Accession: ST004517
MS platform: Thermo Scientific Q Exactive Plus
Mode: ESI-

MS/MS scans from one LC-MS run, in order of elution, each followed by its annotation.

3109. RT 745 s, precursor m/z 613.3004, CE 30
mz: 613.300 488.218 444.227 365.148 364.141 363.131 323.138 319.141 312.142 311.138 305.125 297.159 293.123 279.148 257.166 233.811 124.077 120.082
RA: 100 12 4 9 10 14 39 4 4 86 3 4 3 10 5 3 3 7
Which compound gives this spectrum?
Likely formula C33H44N4O6 ([M+Na-2H]-, ion C33H42N4NaO6-). Likely class: Tetrapyrroles and derivatives. Another ion of the same compound would help confirm this. Estimated probability 0.92.
Peak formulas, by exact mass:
613.300 C33H42N4NaO6- precursor
488.218 C28H30N3O5-
444.227 C25H31N3NaO3-
365.148 C19H22N2NaO4-
364.141 C19H21N2NaO4-•
323.138 C17H20N2NaO3-
319.141 C15H19N4O4-
311.138 C16H20N2NaO3-
297.159 C16H22N2NaO2-
279.148 C16H20N2NaO-
257.166 C16H21N2O-
120.082 C8H10N-

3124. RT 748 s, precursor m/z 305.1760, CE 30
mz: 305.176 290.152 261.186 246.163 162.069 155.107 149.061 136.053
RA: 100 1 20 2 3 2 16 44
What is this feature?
Ion formula C18H25O4-; adduct and structure open. Estimated probability 1.00.
Peak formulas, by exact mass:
305.176 C18H25O4- precursor
261.186 C17H25O2-
149.061 C9H9O2-
136.053 C8H8O2-•

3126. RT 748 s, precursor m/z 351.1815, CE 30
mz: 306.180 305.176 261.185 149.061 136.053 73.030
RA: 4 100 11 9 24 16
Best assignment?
Ion formula C19H27O6-; adduct and structure open. Estimated probability 0.99.
Peak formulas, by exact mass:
305.176 C18H25O4-
261.185 C17H25O2-
149.061 C9H9O2-
136.053 C8H8O2-•
73.030 C3H5O2-

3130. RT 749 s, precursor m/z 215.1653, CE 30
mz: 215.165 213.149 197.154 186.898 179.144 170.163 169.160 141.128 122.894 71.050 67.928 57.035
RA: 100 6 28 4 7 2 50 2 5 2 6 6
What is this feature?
Ion formula C12H23O3-; adduct and structure open. Estimated probability 1.00.
Peak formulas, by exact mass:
215.165 C12H23O3- precursor
197.154 C12H21O2-
179.144 C12H19O-
169.160 C11H21O-
141.128 C9H17O-
71.050 C4H7O-
57.035 C3H5O-

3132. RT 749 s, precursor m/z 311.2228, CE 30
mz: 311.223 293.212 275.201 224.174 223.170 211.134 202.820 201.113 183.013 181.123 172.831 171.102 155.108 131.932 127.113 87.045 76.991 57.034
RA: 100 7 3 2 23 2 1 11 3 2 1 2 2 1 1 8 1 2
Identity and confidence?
Ion formula C18H31O4-; adduct and structure open. Estimated probability 1.00.
Peak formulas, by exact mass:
311.223 C18H31O4- precursor
293.212 C18H29O3-
275.201 C18H27O2-
223.170 C14H23O2-
211.134 C12H19O3-
201.113 C10H17O4-
181.123 C11H17O2-
171.102 C9H15O3-
155.108 C9H15O2-
127.113 C8H15O-
87.045 C4H7O2-
57.034 C3H5O-

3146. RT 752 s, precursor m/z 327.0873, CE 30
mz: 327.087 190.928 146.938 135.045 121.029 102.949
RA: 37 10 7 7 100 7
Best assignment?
Ion formula C18H15O6-; adduct and structure open. Estimated probability 0.98.
Peak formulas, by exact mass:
327.087 C18H15O6- precursor
135.045 C8H7O2-
121.029 C7H5O2-
Chance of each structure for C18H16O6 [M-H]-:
4-[[3-(4-formylphenoxy)-1,4-dioxan-2-yl]oxy]benzaldehyde, O=Cc1ccc(OC2OCCOC2Oc2ccc(C=O)cc2)cc1, p=0.07
COC(=O)c1ccc(COC(=O)c2ccc(C(=O)OC)cc2)cc1, p=0.05
(5-benzoyloxy-1,4-dioxan-2-yl) benzoate, O=C(OC1COC(OC(=O)c2ccccc2)CO1)c1ccccc1, p=0.04
[(3R,4R,5R)-4-benzoyloxy-5-hydroxyoxolan-3-yl] benzoate, O=C(OC1COC(O)C1OC(=O)c1ccccc1)c1ccccc1, p=0.04
other, p=0.80

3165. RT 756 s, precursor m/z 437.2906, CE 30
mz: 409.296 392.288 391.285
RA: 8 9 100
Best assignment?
Ion formula C25H41O6-; adduct and structure open. Likely class: Steroids and steroid derivatives. Estimated probability 1.00.
Peak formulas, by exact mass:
409.296 C24H41O5-
391.285 C24H39O4-

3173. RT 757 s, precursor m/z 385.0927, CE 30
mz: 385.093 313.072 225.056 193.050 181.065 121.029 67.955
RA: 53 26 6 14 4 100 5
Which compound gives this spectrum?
Likely formula C20H18O8 ([M-H]-, ion C20H17O8-). Estimated probability 0.89.
Peak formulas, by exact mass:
385.093 C20H17O8- precursor
313.072 C17H13O6-
225.056 C14H9O3-
193.050 C10H9O4-
121.029 C7H5O2-

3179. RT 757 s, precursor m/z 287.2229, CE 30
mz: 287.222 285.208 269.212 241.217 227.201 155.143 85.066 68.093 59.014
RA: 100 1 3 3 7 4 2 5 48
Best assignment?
Ion formula C16H31O4-; adduct and structure open. Estimated probability 1.00.
Peak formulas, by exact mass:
287.222 C16H31O4- precursor
269.212 C16H29O3-
241.217 C15H29O2-
227.201 C14H27O2-
155.143 C10H19O-
85.066 C5H9O-
59.014 C2H3O2-

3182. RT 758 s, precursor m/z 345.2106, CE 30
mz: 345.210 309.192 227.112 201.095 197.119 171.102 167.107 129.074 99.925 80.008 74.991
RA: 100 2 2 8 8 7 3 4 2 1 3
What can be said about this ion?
Likely formula C18H34O4S ([M-H]-, ion C18H33O4S-). Likely class: Fatty Acyls. Estimated probability 0.96.
Peak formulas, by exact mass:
345.210 C18H33O4S- precursor
227.112 C12H19O2S-
201.095 C10H17O2S-
197.119 C11H17O3-
171.102 C9H15O3-
167.107 C10H15O2-
129.074 C7H13S-
74.991 C2H3OS-

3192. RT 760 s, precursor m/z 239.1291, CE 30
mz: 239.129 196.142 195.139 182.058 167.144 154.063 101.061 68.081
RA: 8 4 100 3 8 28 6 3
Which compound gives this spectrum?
Likely formula C13H20O4 ([M-H]-, ion C13H19O4-). Estimated probability 0.99.
Peak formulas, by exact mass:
239.129 C13H19O4- precursor
195.139 C12H19O2-
167.144 C11H19O-
154.063 C8H10O3-•
101.061 C5H9O2-
Chance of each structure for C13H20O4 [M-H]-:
CC(C)CC(=O)C1=C(O)C(CC(C)C)OC1=O, p=0.07
CC(C)(C)C(=O)C1(O)OC(=O)C=C1C(C)(C)C (in silico), p=0.07
other, p=0.86

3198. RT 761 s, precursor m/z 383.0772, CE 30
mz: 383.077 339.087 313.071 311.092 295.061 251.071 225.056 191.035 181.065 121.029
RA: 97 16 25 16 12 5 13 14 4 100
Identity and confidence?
Likely formula C20H16O8 ([M-H]-, ion C20H15O8-). Estimated probability 0.96.
Peak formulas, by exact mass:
383.077 C20H15O8- precursor
339.087 C19H15O6-
313.071 C17H13O6-
311.092 C18H15O5-
295.061 C17H11O5-
251.071 C16H11O3-
225.056 C14H9O3-
191.035 C10H7O4-
181.065 C13H9O-
121.029 C7H5O2-
Chance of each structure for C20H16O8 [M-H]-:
O=C1OCCOC(=O)c2ccc(cc2)C(=O)OCCOC(=O)c2ccc1cc2, p=0.34
O=C1OCCOC(=O)c2ccccc2C(=O)OCCOC(=O)c2ccccc21, p=0.15
O=C1OCCOC(=O)c2cccc(c2)C(=O)OCCOC(=O)c2cccc1c2, p=0.09
other, p=0.42

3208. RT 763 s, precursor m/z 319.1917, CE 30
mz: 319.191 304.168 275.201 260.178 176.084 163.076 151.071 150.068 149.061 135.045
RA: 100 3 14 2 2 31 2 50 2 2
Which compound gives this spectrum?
Ion formula C19H27O4-; adduct and structure open. Estimated probability 1.00.
Peak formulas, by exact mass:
319.191 C19H27O4- precursor
275.201 C18H27O2-
163.076 C10H11O2-
150.068 C9H10O2-•
149.061 C9H9O2-

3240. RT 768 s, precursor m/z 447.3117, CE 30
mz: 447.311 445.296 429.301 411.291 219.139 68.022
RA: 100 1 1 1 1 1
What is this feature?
Ion formula C27H43O5-; adduct and structure open. Likely class: Steroids and steroid derivatives. Estimated probability 0.97.
Peak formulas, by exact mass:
447.311 C27H43O5- precursor
429.301 C27H41O4-
411.291 C27H39O3-
219.139 C14H19O2-
Chance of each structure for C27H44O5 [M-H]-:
25-deoxyecdysone, CC(C)CCC(O)C(C)C1CCC2(O)C3=CC(=O)C4CC(O)C(O)CC4(C)C3CCC12C, p=0.14
CC(C)CCCC(C)C1CCC2C3=C(C(=O)CC21C)C1(C)C(CC3)CCC(O)(O)C1(O)O, p=0.10
C=C(C)CCC(O)C(C)C1CCC2(O)C3=CC(O)C4CC(O)C(O)CC4(C)C3CCC12C, p=0.08
C=C1C(=CC=C2CCCC3(C)C2CC(O)(O)C3C(C)CCCC(C)(C)O)CC(O)CC1O, p=0.07
CC(CCC(O)C(C)(C)O)C1CCC2C3C(O)CC4=CC(=O)CCC4(C)C3CC(O)C12C, p=0.06
other, p=0.55

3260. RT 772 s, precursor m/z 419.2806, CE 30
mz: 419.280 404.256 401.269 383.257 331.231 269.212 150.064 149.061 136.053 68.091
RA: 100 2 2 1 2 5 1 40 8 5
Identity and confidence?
Likely formula C25H40O5 ([M-H]-, ion C25H39O5-). Likely class: Prenol lipids. Estimated probability 0.97.
Peak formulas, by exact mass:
419.280 C25H39O5- precursor
401.269 C25H37O4-
269.212 C16H29O3-
149.061 C9H9O2-
136.053 C8H8O2-•

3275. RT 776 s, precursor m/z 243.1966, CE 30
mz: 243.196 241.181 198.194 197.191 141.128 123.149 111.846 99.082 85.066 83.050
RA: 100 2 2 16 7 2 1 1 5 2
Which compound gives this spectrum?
Ion formula C14H27O3-; adduct and structure open. Estimated probability 1.00.
Peak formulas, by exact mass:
243.196 C14H27O3- precursor
197.191 C13H25O-
141.128 C9H17O-
99.082 C6H11O-
85.066 C5H9O-
83.050 C5H7O-

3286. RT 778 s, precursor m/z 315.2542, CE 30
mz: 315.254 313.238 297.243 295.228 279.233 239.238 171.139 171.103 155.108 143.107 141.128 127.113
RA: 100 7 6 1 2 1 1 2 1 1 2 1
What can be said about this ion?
Neutral formula C18H36O4 ([M-H]-); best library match 9,10-Dihydroxystearic acid, SMILES CCCCCCCCC(O)C(O)CCCCCCCC(=O)O. Lipid shorthand: FA 18:0;O2. Chain, branch and double-bond positions are not determined.
Peak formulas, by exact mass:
315.254 C18H35O4- precursor
297.243 C18H33O3-
279.233 C18H31O2-
171.139 C10H19O2-
171.103 C9H15O3-
155.108 C9H15O2-
141.128 C9H17O-
127.113 C8H15O-

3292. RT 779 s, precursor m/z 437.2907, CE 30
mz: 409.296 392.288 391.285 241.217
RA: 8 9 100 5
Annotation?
Ion formula C25H41O6-; adduct and structure open. Likely class: Steroids and steroid derivatives. Estimated probability 1.00.
Peak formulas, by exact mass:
409.296 C24H41O5-
391.285 C24H39O4-
241.217 C15H29O2-

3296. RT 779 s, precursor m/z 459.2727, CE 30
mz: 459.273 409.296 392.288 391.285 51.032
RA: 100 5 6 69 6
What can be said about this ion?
Ion formula C25H40NaO6-; adduct and structure open. Another ion of the same compound would help confirm this. Estimated probability 0.98.
Peak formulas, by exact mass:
459.273 C25H40NaO6- precursor
391.285 C24H39O4-

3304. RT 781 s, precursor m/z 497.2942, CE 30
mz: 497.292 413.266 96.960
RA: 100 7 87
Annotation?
Likely formula C27H46O6S ([M-H]-, ion C27H45O6S-). Likely class: Steroids and steroid derivatives. Estimated probability 0.96.
Peak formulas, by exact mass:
497.292 C27H45O6S- precursor
96.960 HO4S-
Chance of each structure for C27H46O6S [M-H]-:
CC(C)CCCC(CO)C1CCC2C3CC=C4C(O)C(OS(=O)(=O)O)CCC4(C)C3CCC12C, p=0.07
CC(C)CCCC(COS(=O)(=O)O)C1CCC2C3CC=C4C(O)C(O)CCC4(C)C3CCC12C, p=0.07
CC(C)C(CCC(C)C1CCC2C3C(O)CC4CC(=O)CCC4(C)C3CCC12C)OS(=O)(=O)O (in silico), p=0.03
other, p=0.83

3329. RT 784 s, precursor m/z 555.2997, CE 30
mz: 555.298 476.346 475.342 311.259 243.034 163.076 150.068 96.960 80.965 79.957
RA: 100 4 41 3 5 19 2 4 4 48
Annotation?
Likely formula C29H48O8S ([M-H]-, ion C29H47O8S-). Likely class: Prenol lipids. Estimated probability 1.00.
Peak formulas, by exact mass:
555.298 C29H47O8S- precursor
475.342 C29H47O5-
311.259 C19H35O3-
243.034 C10H11O5S-
163.076 C10H11O2-
96.960 HO4S-
80.965 HO3S-

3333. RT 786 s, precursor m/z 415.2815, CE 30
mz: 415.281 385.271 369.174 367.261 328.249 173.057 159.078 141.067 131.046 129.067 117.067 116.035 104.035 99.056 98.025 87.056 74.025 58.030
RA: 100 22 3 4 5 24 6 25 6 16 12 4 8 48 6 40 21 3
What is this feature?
Likely formula C21H40N2O6 ([M-H]-, ion C21H39N2O6-). Likely class: Carboxylic acids and derivatives. Estimated probability 0.99.
Peak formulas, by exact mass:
415.281 C21H39N2O6- precursor
385.271 C20H37N2O5-
367.261 C20H35N2O4-
328.249 C18H34NO4-
173.057 C6H9N2O4-
159.078 C6H11N2O3-
141.067 C6H9N2O2-
131.046 C4H7N2O3-
129.067 C5H9N2O2-
117.067 C4H9N2O2-
116.035 C4H6NO3-
104.035 C3H6NO3-
99.056 C4H7N2O-
98.025 C4H4NO2-
87.056 C3H7N2O-
74.025 C2H4NO2-
58.030 C2H4NO-
Chance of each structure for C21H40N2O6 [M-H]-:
CCCCCCCCCCCCCC(O)CC(=O)NCC(=O)NC(CO)C(=O)O (in silico), p=0.15
CC(C)CCCCCCCCCCC(O)CC(=O)NCC(=O)NC(CO)C(=O)O (in silico), p=0.03
other, p=0.82

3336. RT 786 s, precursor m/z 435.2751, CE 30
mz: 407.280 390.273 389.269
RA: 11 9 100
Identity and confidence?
Ion formula C25H39O6-; adduct and structure open. Likely class: Steroids and steroid derivatives. Estimated probability 1.00.
Peak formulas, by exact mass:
407.280 C24H39O5-
389.269 C24H37O4-

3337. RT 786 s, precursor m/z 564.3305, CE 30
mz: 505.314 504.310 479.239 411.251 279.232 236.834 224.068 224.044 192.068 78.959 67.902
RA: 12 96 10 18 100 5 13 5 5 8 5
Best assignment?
[M+HCOO]- of LPC 18:2, C26H50NO7P (rule-based lipid annotation).
Peak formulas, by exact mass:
504.310 C25H47NO7P-
411.251 C19H40O7P-
279.232 C18H31O2-
224.068 C7H15NO5P-
78.959 O3P-

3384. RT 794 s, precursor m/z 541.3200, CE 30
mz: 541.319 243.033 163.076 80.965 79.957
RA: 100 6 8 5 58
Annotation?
Likely formula C29H50O7S ([M-H]-, ion C29H49O7S-). Likely class: Prenol lipids. Estimated probability 0.94.
Peak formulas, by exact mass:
541.319 C29H49O7S- precursor
243.033 C10H11O5S-
163.076 C10H11O2-
80.965 HO3S-

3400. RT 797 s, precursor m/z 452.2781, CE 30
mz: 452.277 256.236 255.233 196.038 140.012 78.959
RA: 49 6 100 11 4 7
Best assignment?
LPE 16:0, C21H44NO7P, [M-H]-; lysophosphatidylethanolamine by its class-specific fragments.
Peak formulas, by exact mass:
452.277 C21H43NO7P- precursor
255.233 C16H31O2-
196.038 C5H11NO5P-
140.012 C2H7NO4P-
78.959 O3P-

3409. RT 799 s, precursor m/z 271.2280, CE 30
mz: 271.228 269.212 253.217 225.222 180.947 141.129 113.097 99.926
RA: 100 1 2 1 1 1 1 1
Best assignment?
Ion formula C16H31O3-; adduct and structure open. Likely class: Fatty Acyls. Estimated probability 1.00.
Peak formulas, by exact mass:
271.228 C16H31O3- precursor
253.217 C16H29O2-
225.222 C15H29O-
141.129 C9H17O-
113.097 C7H13O-

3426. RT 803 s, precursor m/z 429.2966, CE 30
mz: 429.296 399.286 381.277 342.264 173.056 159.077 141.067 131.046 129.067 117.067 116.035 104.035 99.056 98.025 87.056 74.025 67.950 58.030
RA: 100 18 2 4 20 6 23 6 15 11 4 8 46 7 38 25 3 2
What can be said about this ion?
Ion formula C22H41N2O6-; adduct and structure open. Likely class: Carboxylic acids and derivatives. Estimated probability 1.00.
Peak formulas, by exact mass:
429.296 C22H41N2O6- precursor
399.286 C21H39N2O5-
381.277 C21H37N2O4-
342.264 C19H36NO4-
173.056 C6H9N2O4-
159.077 C6H11N2O3-
141.067 C6H9N2O2-
131.046 C4H7N2O3-
129.067 C5H9N2O2-
117.067 C4H9N2O2-
116.035 C4H6NO3-
104.035 C3H6NO3-
99.056 C4H7N2O-
98.025 C4H4NO2-
87.056 C3H7N2O-
74.025 C2H4NO2-
58.030 C2H4NO-

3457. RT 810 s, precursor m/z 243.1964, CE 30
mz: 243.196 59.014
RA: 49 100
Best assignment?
Ion formula C14H27O3-; adduct and structure open. Estimated probability 1.00.
Peak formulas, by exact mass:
243.196 C14H27O3- precursor
59.014 C2H3O2-
